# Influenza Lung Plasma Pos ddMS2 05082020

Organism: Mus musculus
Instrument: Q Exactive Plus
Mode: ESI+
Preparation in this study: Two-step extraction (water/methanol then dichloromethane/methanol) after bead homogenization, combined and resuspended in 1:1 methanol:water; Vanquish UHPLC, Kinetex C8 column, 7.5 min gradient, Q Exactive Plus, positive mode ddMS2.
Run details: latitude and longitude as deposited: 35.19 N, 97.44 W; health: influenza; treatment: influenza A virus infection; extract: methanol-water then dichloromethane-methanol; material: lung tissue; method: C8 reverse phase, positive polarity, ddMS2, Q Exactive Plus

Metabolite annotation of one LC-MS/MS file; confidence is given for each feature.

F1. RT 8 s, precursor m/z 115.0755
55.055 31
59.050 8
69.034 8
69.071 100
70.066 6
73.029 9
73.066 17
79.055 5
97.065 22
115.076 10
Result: Level 3: related to the [M+H]+ ion of Mevalolactone, CC1(O)CCOC(=O)C1, with -O (-15.9949 Da). Formula C6H10O2, [M+H]+. Likely change: one oxygen fewer (a deoxy form). Treat the relationship as a lead only.
Peak formulas, by exact mass: 115.076 = C6H11O2+ precursor; 97.065 = C6H9O+ (H2O lost); 79.055 = C6H7+ (2 H2O lost); 73.066 = C4H9O+ (C2H2O lost); 69.071 = C5H9+ (CH2O2 lost); 69.034 = C4H5O+ (C2H6O lost); 59.050 = C3H7O+ (C3H4O lost); 55.055 = C4H7+ (C2H4O2 lost)

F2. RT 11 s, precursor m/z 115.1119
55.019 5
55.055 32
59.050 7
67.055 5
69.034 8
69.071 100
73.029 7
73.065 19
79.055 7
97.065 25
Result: Ion C7H15O+, likely [M+H]+ of C7H14O; structure open.
Peak formulas, by exact mass: 73.065 = C4H9O+ (C3H6 lost); 69.071 = C5H9+ (C2H6O lost); 67.055 = C5H7+ (C2H8O lost); 59.050 = C3H7O+ (C4H8 lost); 55.055 = C4H7+ (C3H8O lost)

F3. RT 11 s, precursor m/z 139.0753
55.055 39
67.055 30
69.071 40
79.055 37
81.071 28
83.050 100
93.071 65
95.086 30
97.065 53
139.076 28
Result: Ion C8H11O2+, likely [M+H]+ of C8H10O2; structure open.
Peak formulas, by exact mass: 139.076 = C8H11O2+ precursor; 97.065 = C6H9O+ (C2H2O lost); 95.086 = C7H11+ (CO2 lost); 93.071 = C7H9+ (CH2O2 lost); 83.050 = C5H7O+ (C3H4O lost); 81.071 = C6H9+ (C2H2O2 lost); 79.055 = C6H7+ (C2H4O2 lost); 69.071 = C5H9+ (C3H2O2 lost); 67.055 = C5H7+ (C3H4O2 lost); 55.055 = C4H7+ (C4H4O2 lost)

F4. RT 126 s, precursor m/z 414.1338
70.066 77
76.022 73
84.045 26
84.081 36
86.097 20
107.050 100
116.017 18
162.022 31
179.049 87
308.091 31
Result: [M+H]+ of C17H23N3O7S. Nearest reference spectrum S-(4-Hydroxybenzyl)glutathione, NC(CCC(=O)NC(CSCc1ccc(O)cc1)C(=O)NCC(=O)O)C(=O)O; the fit is partial, so an isomer is as likely. Ambiguous: C=CC=CC=CC(=O)NC(CCC(=O)NC(CS)C(=O)NCC(=O)O)C(=O)O fits too.
Peak formulas, by exact mass: 179.049 = C5H11N2O3S+; 162.022 = C5H8NO3S+; 116.017 = C4H6NOS+; 107.050 = C7H7O+; 84.045 = C4H6NO+; 76.022 = C2H6NS+

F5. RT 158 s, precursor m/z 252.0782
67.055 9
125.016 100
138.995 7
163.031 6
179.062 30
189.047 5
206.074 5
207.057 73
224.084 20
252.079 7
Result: Ion C13H15ClNO2+, likely [M+H]+ of C13H14ClNO2; structure open.
Peak formulas, by exact mass: 252.079 = C13H15ClNO2+ precursor; 224.084 = C12H15ClNO+ (CO lost); 207.057 = C12H12ClO+ (CH3NO lost); 206.074 = C12H13ClN+ (CH2O2 lost); 189.047 = C12H10Cl+ (CH5NO2 lost); 179.062 = C11H12Cl+ (C2H3NO2 lost); 163.031 = C10H8Cl+ (C3H7NO2 lost); 138.995 = C7H4ClO+; 125.016 = C7H6Cl+; 67.055 = C5H7+
Structure candidates for C13H14ClNO2 [M+H]+, most likely first: N-[(1S)-1-(2-chlorophenyl)-2-oxocyclohexyl]formamide, O=CNC1(c2ccccc2Cl)CCCCC1=O (in silico) 0.20; none of these 0.80

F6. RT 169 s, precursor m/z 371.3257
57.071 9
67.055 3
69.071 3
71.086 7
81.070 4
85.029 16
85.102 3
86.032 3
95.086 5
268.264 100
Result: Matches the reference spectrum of Myristamidopropyl betaine. Formula C21H43N2O3, ion [M]+, structure CCCCCCCCCCCCCC(=O)NCCC[N+](C)(C)CC(=O)O. The spectrum does not place double bonds or branches.
Peak formulas, by exact mass: 268.264 = C17H34NO+; 95.086 = C7H11+; 85.102 = C6H13+; 81.070 = C6H9+; 71.086 = C5H11+; 69.071 = C5H9+; 67.055 = C5H7+; 57.071 = C4H9+

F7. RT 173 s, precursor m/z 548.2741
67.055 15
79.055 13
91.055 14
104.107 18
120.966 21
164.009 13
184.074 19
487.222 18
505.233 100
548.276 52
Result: Ion formula C27H44NNaO7P+; adduct and structure open. Class: Glycerophospholipids.
Peak formulas, by exact mass: 548.276 = C27H44NNaO7P+ precursor; 505.233 = C25H39NaO7P+ (C2H5N lost); 487.222 = C25H37NaO6P+ (C2H7NO lost); 164.009 = C2H8NNaO4P+; 104.107 = C5H14NO+; 91.055 = C7H7+; 79.055 = C6H7+; 67.055 = C5H7+

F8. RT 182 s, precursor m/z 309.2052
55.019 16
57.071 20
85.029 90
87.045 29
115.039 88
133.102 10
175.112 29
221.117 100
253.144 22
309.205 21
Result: Ion C18H29O4+, likely [M+H]+ of C18H28O4; structure open.
Peak formulas, by exact mass: 309.205 = C18H29O4+ precursor; 253.144 = C14H21O4+ (C4H8 lost); 221.117 = C13H17O3+ (C5H12O lost); 175.112 = C12H15O+; 133.102 = C10H13+; 115.039 = C5H7O3+; 87.045 = C4H7O2+; 85.029 = C4H5O2+; 57.071 = C4H9+; 55.019 = C3H3O+

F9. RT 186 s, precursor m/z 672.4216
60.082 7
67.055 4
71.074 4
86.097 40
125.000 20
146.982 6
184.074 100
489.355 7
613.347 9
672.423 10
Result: Ion formula C35H63NO9P+; adduct and structure open.
Peak formulas, by exact mass: 672.423 = C35H63NO9P+ precursor; 184.074 = C5H15NO4P+; 125.000 = C2H6O4P+; 86.097 = C5H12N+; 60.082 = C3H10N+

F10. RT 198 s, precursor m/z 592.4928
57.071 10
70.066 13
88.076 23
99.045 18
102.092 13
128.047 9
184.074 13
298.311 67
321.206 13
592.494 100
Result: The ion is best explained as C36H66NO5+.
Peak formulas, by exact mass: 592.494 = C36H66NO5+ precursor; 321.206 = C19H29O4+; 298.311 = C19H40NO+; 184.074 = C9H12O4+•; 102.092 = C5H12NO+; 99.045 = C5H7O2+; 88.076 = C4H10NO+; 70.066 = C4H8N+; 57.071 = C4H9+

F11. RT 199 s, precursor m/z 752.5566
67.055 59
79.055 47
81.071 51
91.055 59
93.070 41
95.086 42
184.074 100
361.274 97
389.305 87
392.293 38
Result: Ion formula C43H79NO7P+; adduct and structure open.
Peak formulas, by exact mass: 392.293 = C20H43NO4P+; 389.305 = C25H41O3+; 361.274 = C23H37O3+; 184.074 = C5H15NO4P+; 95.086 = C7H11+; 93.070 = C7H9+; 91.055 = C7H7+; 81.071 = C6H9+; 79.055 = C6H7+; 67.055 = C5H7+

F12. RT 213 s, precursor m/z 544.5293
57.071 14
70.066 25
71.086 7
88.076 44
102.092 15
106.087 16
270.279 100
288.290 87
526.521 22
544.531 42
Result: Formula C33H69NO4 ([M+H]+), rings plus double bonds: 0. No structure assigned.
Peak formulas, by exact mass: 544.531 = C33H70NO4+ precursor; 526.521 = C33H68NO3+ (H2O lost); 288.290 = C17H38NO2+; 270.279 = C17H36NO+; 106.087 = C4H12NO2+; 102.092 = C5H12NO+; 88.076 = C4H10NO+; 71.086 = C5H11+; 70.066 = C4H8N+; 57.071 = C4H9+

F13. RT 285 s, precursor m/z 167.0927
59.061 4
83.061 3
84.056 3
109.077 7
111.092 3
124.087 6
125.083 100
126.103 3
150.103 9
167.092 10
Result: Ion C7H11N4O+, likely [M+H]+ of C7H10N4O; structure open.
Peak formulas, by exact mass: 167.092 = C7H11N4O+ precursor; 125.083 = C5H9N4+ (C2H2O lost); 124.087 = C6H10N3+ (HNCO lost); 109.077 = C6H9N2+ (CH2N2O lost)
Structure candidates for C7H10N4O [M+H]+, most likely first: CC(=O)Nc1nc(C)nc(C)n1 (in silico) 0.06; CC(=O)Nc1nnc(C)c(C)n1 (in silico) 0.05; N-[6-(methylamino)pyrimidin-4-yl]acetamide, CNc1cc(NC(C)=O)ncn1 0.04; none of these 0.85
